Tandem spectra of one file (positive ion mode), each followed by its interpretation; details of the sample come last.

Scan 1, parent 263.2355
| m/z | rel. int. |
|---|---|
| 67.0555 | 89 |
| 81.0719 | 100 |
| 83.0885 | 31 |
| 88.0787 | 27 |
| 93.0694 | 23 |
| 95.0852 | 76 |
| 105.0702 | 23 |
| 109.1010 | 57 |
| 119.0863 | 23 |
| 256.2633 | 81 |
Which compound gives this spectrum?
Main product ions: 81.0719 C6H9+, 67.0555 C5H7+. Composition C18H31O+; not identified further. Confidence 0.99. RT 0.6 min.

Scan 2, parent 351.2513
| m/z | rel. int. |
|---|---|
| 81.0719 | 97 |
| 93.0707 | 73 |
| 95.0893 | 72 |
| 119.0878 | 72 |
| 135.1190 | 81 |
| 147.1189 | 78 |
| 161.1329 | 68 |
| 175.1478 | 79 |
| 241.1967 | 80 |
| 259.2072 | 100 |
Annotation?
Peaks explained: 259.2072 C18H27O+, 81.0719 C6H9+. Composition C21H35O4+; not identified further. Confidence 1.00. RT 0.6 min.

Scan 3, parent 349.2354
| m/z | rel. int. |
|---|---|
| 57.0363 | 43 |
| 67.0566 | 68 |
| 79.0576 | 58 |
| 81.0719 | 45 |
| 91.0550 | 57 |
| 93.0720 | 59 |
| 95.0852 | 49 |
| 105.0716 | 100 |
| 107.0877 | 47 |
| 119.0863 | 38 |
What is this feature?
Main product ions: 107.0877 C8H11+, 105.0716 C8H9+, 95.0852 C7H11+, 93.0720 C7H9+, 91.0550 C7H7+, 81.0719 C6H9+. Composition C21H33O4+; not identified further. Confidence 1.00. RT 0.6 min.

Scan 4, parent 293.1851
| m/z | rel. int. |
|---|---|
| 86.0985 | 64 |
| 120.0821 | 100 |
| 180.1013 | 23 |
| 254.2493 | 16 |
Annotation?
Main product ions: 120.0821 C8H10N+, 86.0985 C5H12N+. C16H25N2O3+; most likely C16H24N2O3 as [M+H]+. No structure assigned. Class: Carboxylic acids and derivatives. Confidence 0.96. RT 0.6 min.
Chance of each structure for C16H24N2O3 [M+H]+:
- 46% COC(=O)C(CC(C)C)NC(=O)C(N)Cc1ccccc1
- 7% COC(=O)C(Cc1ccccc1)NC(=O)C(N)CC(C)C
- 3% CCC(C)C(NC(=O)C(N)Cc1ccccc1)C(=O)OC (in silico)
- 44% other

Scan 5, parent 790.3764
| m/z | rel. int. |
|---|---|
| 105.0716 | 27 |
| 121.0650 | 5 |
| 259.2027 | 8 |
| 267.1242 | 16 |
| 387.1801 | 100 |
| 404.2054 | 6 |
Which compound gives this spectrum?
C44H56NO12+; most likely C22H26O6 as [2M+NH4]+. No structure assigned. This ion alone may not settle the call. Confidence 0.91. RT 0.6 min.

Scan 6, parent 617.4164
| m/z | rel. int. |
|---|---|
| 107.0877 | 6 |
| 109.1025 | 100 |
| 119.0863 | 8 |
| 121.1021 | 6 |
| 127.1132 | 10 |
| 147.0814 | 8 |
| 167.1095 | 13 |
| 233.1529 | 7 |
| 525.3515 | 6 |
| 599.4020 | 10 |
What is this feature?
Fragments: 167.1095 C10H15O2+, 147.0814 C10H11O+, 127.1132 C8H15O+, 109.1025 C8H13+. C40H57O5+; most likely C40H56O5 as [M+H]+. No structure assigned. Class: Prenol lipids. Confidence 0.91. RT 0.6 min.
Chance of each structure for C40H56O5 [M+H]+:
- 44% Fucoxanthinol, CC(C=C=C1C(C)(C)CC(O)CC1(C)O)=CC=CC(C)=CC=CC=C(C)C=CC=C(C)C(=O)CC12OC1(C)CC(O)CC2(C)C
- 5% Allenicmytiloxanthin, CC(C=C=C1C(C)(C)CC(O)CC1(C)O)=CC=CC(C)=CC=CC=C(C)C=CC=C(C)C(O)=CC(=O)C1(C)CC(O)CC1(C)C
- 5% CC(C=CC=C(C)C=CC12OC1(C)CC(O)CC2(C)C)=CC=CC=C(C)C=CC=C(C=C=C1C(C)(C)CC(O)CC1(C)O)CO
- 46% other

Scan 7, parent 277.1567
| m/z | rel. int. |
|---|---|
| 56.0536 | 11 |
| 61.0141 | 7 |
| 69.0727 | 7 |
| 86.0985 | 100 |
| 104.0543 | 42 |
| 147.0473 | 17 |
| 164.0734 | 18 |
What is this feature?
Main product ions: 147.0473 C6H11O2S+, 104.0543 C4H10NS+, 86.0985 C5H12N+. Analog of Leu-met (CSCCC(NC(=O)C(N)CC(C)C)C(=O)O); mass difference +14.0157, +CH2. Formula C12H24N2O3S, [M+H]+. Treat the relationship as a lead only. RT 0.6 min.

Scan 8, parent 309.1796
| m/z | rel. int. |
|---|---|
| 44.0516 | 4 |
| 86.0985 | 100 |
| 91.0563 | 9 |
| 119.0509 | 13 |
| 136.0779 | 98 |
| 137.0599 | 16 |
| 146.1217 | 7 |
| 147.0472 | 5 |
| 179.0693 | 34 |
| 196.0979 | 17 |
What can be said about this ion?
Main product ions: 196.0979 C10H14NO3+, 136.0779 C8H10NO+, 86.0985 C5H12N+. C16H25N2O4+; most likely C16H24N2O4 as [M+H]+. No structure assigned. Class: Carboxylic acids and derivatives. Confidence 0.97. RT 0.7 min.
Chance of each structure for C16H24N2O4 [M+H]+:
- 30% COC(=O)C(Cc1ccc(O)cc1)NC(=O)C(N)CC(C)C
- 70% other

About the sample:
Organism: Haliotis discus hannai
MS platform: ABI Sciex 5600 TripleTOF
Sample: acclimation: 30 °C for 62 days; method: positive ion mode, HILIC; material: hepatopancreas; treatment: 31 °C acute heat for 3 hours; chromatography: HILIC; Acquity UPLC BEH Amide (100 x 2.1mm, 1.7µm); heat exposure: group H exposure to 31°C for 3hours
Dataset: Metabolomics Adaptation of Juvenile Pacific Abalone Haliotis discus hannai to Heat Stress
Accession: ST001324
